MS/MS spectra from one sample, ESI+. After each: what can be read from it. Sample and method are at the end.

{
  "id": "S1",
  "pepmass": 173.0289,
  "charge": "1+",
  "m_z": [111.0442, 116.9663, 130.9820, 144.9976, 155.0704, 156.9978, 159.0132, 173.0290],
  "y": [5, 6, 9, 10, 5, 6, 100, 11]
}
Unassigned. Observed at 11.8 min.

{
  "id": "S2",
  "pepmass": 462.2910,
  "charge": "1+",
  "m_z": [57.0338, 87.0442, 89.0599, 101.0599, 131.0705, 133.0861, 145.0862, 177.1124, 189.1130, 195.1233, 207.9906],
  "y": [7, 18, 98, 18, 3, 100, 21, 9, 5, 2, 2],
  "label": ["C3H5O+", "C4H7O2+", "C4H9O2+", "C5H9O2+", "", "C6H13O3+", "C7H13O3+", "C8H17O4+", "C9H17O4+", "", ""]
}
Likely formula C19H40O11 ([M+NH4]+, ion C19H44NO11+). Class: Glycerolipids. Observed at 11.8 min.
Ranked candidates for C19H40O11 [M+NH4]+: OCCOCCOCCOCCOCC(O)COCCOCCOCCOCCO (in silico) 0.06; OCCOCCOCCOCCOCCOCC(O)COCCOCCOCCO (in silico) 0.05; something else 0.89

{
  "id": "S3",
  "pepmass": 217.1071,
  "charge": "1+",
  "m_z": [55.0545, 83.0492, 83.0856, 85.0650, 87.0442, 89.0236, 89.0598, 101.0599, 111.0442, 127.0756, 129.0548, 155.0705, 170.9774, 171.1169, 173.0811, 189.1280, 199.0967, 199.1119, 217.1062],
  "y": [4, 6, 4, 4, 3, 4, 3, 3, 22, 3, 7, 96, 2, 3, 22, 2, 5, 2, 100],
  "label": ["C4H7+", "C5H7O+", "C6H11+", "C5H9O+", "", "", "", "", "C6H7O2+", "", "C6H9O3+ (loss of C4H8O2)", "C8H11O3+ (loss of C2H6O2)", "", "", "C8H13O4+ (loss of C2H4O)", "", "C10H15O4+ (loss of H2O)", "", "C10H17O5+ (precursor)"]
}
Ion formula C10H17O5+; adduct and structure open. Observed at 11.9 min.

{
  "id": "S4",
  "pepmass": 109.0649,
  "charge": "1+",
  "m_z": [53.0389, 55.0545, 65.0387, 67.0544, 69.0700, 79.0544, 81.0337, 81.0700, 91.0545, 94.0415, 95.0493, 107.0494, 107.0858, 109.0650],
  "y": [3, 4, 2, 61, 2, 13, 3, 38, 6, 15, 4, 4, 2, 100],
  "label": ["C4H5+ (loss of C3H4O)", "C4H7+ (loss of C3H2O)", "", "C5H7+ (loss of C2H2O)", "", "C6H7+ (loss of CH2O)", "C5H5O+ (loss of C2H4)", "C6H9+ (loss of CO)", "C7H7+ (loss of H2O)", "C6H6O+•", "C6H7O+ (loss of CH2)", "", "", "C7H9O+ (precursor)"]
}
Ion formula C7H9O+; adduct and structure open. Observed at 11.9 min.

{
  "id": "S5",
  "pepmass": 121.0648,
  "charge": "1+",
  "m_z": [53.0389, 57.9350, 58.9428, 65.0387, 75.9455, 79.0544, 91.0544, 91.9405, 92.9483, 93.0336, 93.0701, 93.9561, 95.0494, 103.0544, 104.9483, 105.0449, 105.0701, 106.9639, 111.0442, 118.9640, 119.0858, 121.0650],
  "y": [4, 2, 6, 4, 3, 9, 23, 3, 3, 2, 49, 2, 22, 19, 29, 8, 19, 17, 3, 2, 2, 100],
  "label": ["C4H5+ (loss of C4H4O)", "", "", "C5H5+ (loss of C3H4O)", "", "C6H7+ (loss of C2H2O)", "C7H7+ (loss of CH2O)", "", "", "C6H5O+ (loss of C2H4)", "C7H9+ (loss of CO)", "", "C6H7O+ (loss of C2H2)", "C8H7+ (loss of H2O)", "", "", "", "", "", "", "", "C8H9O+ (precursor)"]
}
Ion formula C8H9O+; adduct and structure open. Observed at 11.9 min.

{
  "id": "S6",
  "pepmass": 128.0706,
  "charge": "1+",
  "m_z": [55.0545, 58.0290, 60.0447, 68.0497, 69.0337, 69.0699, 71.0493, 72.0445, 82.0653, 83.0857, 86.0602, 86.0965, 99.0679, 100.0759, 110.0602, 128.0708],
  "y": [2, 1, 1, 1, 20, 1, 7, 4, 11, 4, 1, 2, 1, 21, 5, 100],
  "label": ["C4H7+ (loss of C2H3NO2)", "C2H4NO+ (loss of C4H6O)", "C2H6NO+ (loss of C4H4O)", "", "C4H5O+ (loss of C2H5NO)", "", "C4H7O+ (loss of C2H3NO)", "C3H6NO+ (loss of C3H4O)", "C5H8N+ (loss of CH2O2)", "", "", "", "", "C5H10NO+ (loss of CO)", "C6H8NO+ (loss of H2O)", "C6H10NO2+ (precursor)"]
}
Likely formula C6H9NO2 ([M+H]+, ion C6H10NO2+). Observed at 11.9 min.

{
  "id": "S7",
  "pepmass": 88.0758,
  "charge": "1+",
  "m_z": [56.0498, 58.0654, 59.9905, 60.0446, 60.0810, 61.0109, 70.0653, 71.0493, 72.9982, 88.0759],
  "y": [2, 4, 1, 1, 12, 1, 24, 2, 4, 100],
  "label": ["C3H6N+ (loss of CH4O)", "C3H8N+ (loss of CH2O)", "", "C2H6NO+ (loss of C2H4)", "C3H10N+ (loss of CO)", "", "C4H8N+ (loss of H2O)", "C4H7O+ (loss of NH3)", "", "C4H10NO+ (precursor)"]
}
Likely formula C4H9NO ([M+H]+, ion C4H10NO+). Observed at 12.0 min.
Ranked candidates for C4H9NO [M+H]+: 2-methylazetidin-2-ol, CC1(O)CCN1 0.04; 3-aminobut-3-en-2-ol, C=C(N)C(C)O 0.04; 1-imino-2-methylpropan-2-ol, CC(C)(O)C=N 0.03; something else 0.89

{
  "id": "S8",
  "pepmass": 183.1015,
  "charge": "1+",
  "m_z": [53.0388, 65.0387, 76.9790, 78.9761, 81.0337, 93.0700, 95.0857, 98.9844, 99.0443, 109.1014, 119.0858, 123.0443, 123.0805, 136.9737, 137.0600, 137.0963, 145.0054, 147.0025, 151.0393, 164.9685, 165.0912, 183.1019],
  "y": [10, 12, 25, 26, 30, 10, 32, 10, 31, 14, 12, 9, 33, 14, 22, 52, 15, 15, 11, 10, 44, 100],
  "label": ["C4H5+", "C5H5+", "", "", "C5H5O+", "C7H9+ (loss of C3H6O3)", "C7H11+ (loss of C3H4O3)", "", "C5H7O2+ (loss of C5H8O)", "C8H13+ (loss of C2H2O3)", "C9H11+ (loss of CH2O2 + H2O)", "C7H7O2+ (loss of C3H8O)", "C8H11O+ (loss of C2H4O2)", "", "C8H9O2+ (loss of C2H6O)", "C9H13O+ (loss of CH2O2)", "", "", "", "", "C10H13O2+ (loss of H2O)", "C10H15O3+ (precursor)"]
}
Ion formula C10H15O3+; adduct and structure open. Observed at 12.1 min.
Ranked candidates for C10H14O3 [M+H]+: Salinilactone B, CC(C)CC(=O)C12CC1COC2=O 0.07; Salinilactone A, CCCCC(=O)C12CC1COC2=O 0.06; something else 0.87

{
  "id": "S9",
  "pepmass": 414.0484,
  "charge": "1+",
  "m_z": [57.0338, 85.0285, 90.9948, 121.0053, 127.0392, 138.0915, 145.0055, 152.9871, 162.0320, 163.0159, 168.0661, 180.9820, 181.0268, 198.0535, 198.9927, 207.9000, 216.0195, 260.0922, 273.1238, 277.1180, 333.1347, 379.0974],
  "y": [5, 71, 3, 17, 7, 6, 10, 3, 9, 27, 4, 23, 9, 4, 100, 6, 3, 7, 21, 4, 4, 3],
  "label": ["", "C4H5O2+", "", "C4H6ClO2+", "C6H7O3+", "", "C6H6ClO2+", "", "C6H9ClNO2+", "C6H8ClO3+", "", "C6H7Cl2O2+", "", "", "C6H9Cl2O3+", "", "", "", "", "", "", ""]
}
Formula C12H19Cl3O8, ion [M+NH4]+. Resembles Sucralose (OCC1OC(OC2(CCl)OC(CCl)C(O)C2O)C(O)C(O)C1Cl) but not peak for peak; possibly an isomer. Belongs to Organic oxygen compounds / Organooxygen compounds. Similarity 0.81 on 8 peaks. Observed at 12.1 min.

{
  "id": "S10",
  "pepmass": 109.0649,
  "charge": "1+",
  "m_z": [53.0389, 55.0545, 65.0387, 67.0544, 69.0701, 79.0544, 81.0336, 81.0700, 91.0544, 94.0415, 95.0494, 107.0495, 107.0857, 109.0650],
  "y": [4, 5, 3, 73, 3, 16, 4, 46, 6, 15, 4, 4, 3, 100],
  "label": ["C4H5+ (loss of C3H4O)", "C4H7+ (loss of C3H2O)", "", "C5H7+ (loss of C2H2O)", "", "C6H7+ (loss of CH2O)", "C5H5O+ (loss of C2H4)", "C6H9+ (loss of CO)", "C7H7+ (loss of H2O)", "C6H6O+•", "C6H7O+ (loss of CH2)", "", "", "C7H9O+ (precursor)"]
}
Ion formula C7H9O+; adduct and structure open. Observed at 12.1 min.

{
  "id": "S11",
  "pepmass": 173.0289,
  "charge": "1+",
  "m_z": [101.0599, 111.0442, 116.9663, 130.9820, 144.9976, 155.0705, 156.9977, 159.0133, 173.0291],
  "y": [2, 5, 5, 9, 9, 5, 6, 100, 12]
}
No annotation. Observed at 12.1 min.

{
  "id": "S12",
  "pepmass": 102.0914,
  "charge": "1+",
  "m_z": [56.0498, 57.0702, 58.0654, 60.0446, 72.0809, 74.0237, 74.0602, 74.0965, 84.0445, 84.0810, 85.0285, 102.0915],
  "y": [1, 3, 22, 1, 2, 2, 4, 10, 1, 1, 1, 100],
  "label": ["C3H6N+ (loss of C2H6O)", "C4H9+ (loss of CH3NO)", "C3H8N+ (loss of C2H4O)", "", "C4H10N+ (loss of CH2O)", "", "C3H8NO+ (loss of C2H4)", "C4H12N+ (loss of CO)", "", "C5H10N+ (loss of H2O)", "", "C5H12NO+ (precursor)"]
}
Ion formula C5H12NO+; adduct and structure open. Observed at 12.1 min.

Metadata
Mass spectrometer: Q Exactive HF
Material: river surface water
Extract: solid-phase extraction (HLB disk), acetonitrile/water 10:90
Setting: river, Luxembourg monitoring
Method: LC-HRMS Q Exactive HF, positive mode
Title: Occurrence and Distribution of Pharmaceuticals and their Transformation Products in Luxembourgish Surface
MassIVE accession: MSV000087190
